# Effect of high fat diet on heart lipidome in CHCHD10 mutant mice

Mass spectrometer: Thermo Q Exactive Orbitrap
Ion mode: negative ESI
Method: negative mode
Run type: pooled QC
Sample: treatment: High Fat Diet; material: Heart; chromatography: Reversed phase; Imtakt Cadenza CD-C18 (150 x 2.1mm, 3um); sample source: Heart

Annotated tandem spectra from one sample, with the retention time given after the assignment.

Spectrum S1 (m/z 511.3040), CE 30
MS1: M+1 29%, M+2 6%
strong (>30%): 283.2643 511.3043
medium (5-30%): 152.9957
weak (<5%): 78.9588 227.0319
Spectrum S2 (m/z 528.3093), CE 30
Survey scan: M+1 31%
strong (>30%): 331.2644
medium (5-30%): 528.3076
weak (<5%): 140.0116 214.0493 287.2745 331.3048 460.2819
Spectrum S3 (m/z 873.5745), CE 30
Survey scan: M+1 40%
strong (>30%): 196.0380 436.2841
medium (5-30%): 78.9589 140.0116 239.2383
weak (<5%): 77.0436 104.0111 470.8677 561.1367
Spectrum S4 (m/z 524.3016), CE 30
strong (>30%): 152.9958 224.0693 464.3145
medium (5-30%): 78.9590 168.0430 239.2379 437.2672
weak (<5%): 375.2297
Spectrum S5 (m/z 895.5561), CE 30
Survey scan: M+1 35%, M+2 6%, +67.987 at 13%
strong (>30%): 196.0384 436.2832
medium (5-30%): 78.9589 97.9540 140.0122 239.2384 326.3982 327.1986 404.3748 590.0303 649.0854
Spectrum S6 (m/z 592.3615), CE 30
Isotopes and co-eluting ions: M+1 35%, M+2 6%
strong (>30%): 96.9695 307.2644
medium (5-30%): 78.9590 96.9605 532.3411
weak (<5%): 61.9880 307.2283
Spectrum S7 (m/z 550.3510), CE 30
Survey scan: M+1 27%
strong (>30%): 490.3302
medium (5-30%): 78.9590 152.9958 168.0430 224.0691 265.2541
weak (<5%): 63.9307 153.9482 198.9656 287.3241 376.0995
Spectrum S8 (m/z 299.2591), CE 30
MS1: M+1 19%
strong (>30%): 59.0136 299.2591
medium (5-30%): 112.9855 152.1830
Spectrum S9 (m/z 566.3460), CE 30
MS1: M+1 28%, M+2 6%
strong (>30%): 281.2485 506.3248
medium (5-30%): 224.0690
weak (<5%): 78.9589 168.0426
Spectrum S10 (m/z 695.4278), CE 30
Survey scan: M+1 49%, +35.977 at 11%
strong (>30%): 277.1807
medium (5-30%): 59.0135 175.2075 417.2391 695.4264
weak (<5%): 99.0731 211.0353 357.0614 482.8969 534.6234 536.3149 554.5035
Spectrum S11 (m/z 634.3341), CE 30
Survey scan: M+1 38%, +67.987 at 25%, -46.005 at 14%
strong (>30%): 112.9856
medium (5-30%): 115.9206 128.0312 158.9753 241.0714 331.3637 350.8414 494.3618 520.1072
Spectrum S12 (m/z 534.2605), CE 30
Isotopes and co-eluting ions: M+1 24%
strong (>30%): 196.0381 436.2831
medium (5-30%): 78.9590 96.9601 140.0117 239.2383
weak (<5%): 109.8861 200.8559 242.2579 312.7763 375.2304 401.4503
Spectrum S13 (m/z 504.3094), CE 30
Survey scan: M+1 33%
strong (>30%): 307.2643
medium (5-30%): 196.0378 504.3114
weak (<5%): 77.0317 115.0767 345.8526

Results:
S1 (511.3040): Lipid: LPG 18:0 (C24H49O9P, [M-H]-). Eluted at 410 s.
Peak formulas, by exact mass: m/z 152.9957 C3H6O5P- | m/z 283.2643 C18H35O2- | m/z 511.3043 precursor
S2 (528.3093): Level 3: LPE 22:4 | C27H48NO7P | [M-H]-. Eluted at 370 s.
Peak formulas, by exact mass: m/z 214.0493 C5H13NO6P- | m/z 331.2644 C22H35O2- | m/z 528.3076 precursor
S3 (873.5745): The ion is C42H87N2O12P2-. Estimated probability 0.98. Eluted at 413 s.
Peak formulas, by exact mass: m/z 78.9589 O3P- | m/z 140.0116 C2H7NO4P- | m/z 196.0380 C5H11NO5P- | m/z 239.2383 C16H31O- | m/z 436.2841 C21H43NO6P-
S4 (524.3016): The ion is C24H47NO9P-. Eluted at 396 s.
Peak formulas, by exact mass: m/z 78.9590 O3P- | m/z 152.9958 C3H6O5P- | m/z 168.0430 C4H11NO4P- | m/z 224.0693 C7H15NO5P- | m/z 239.2379 C16H31O- | m/z 375.2297 C19H36O5P- | m/z 437.2672 C21H42O7P-
S5 (895.5561): The ion is C42H86N2NaO12P2-. Another ion of the same compound would help confirm this. Eluted at 413 s.
Peak formulas, by exact mass: m/z 78.9589 O3P- | m/z 239.2384 C16H31O- | m/z 404.3748 C23H50NO4-
S6 (592.3615): Fragments are those of a lysophosphatidylcholine. Mass fits LPC 20:2, C28H54NO7P, as [M+HCOO]-. Eluted at 376 s.
Peak formulas, by exact mass: m/z 78.9590 O3P- | m/z 96.9695 H2O4P- | m/z 307.2644 C20H35O2- | m/z 532.3411 C27H51NO7P-
S7 (550.3510): The ion is C27H53NO8P-. Likely class: Glycerophospholipids. Estimated probability 1.00. Eluted at 403 s.
Peak formulas, by exact mass: m/z 78.9590 O3P- | m/z 152.9958 C3H6O5P- | m/z 168.0430 C4H11NO4P- | m/z 224.0691 C7H15NO5P- | m/z 265.2541 C18H33O- | m/z 490.3302 C25H49NO6P-
S8 (299.2591): The ion is C18H35O3-. Estimated probability 0.93. Eluted at 363 s.
Peak formulas, by exact mass: m/z 59.0136 C2H3O2- | m/z 299.2591 precursor
S9 (566.3460): [M+HCOO]- of LPC 18:1, C26H52NO7P (rule-based lipid annotation). The chain is known only by its carbons and double bonds. Eluted at 382 s.
Peak formulas, by exact mass: m/z 224.0690 C7H15NO5P- | m/z 281.2485 C18H33O2- | m/z 506.3248 C25H49NO7P-
S10 (695.4278): The ion is C40H59N2O8-. Estimated probability 1.00. Eluted at 398 s.
Peak formulas, by exact mass: m/z 59.0135 C2H3O2- | m/z 277.1807 C17H25O3- | m/z 357.0614 C18H13O8- | m/z 417.2391 C23H33N2O5- | m/z 695.4264 precursor
S11 (634.3341): The ion is C28H54NNaO11P-. Another ion of the same compound would help confirm this. Eluted at 386 s.
Peak formulas, by exact mass: m/z 112.9856 C2H2NaO4- | m/z 241.0714 C11H13O6- | m/z 494.3618 C25H53NO6P-
S12 (534.2605): Level 4: C21H46NO10P2-. Eluted at 412 s.
Peak formulas, by exact mass: m/z 78.9590 O3P- | m/z 140.0117 C2H7NO4P- | m/z 196.0381 C5H11NO5P- | m/z 239.2383 C16H31O- | m/z 375.2304 C19H36O5P- | m/z 436.2831 C21H43NO6P-
S13 (504.3094): Lipid: LPE 20:2 (C25H48NO7P, [M-H]-). Eluted at 404 s.
Peak formulas, by exact mass: m/z 196.0378 C5H11NO5P- | m/z 307.2643 C20H35O2- | m/z 504.3114 precursor
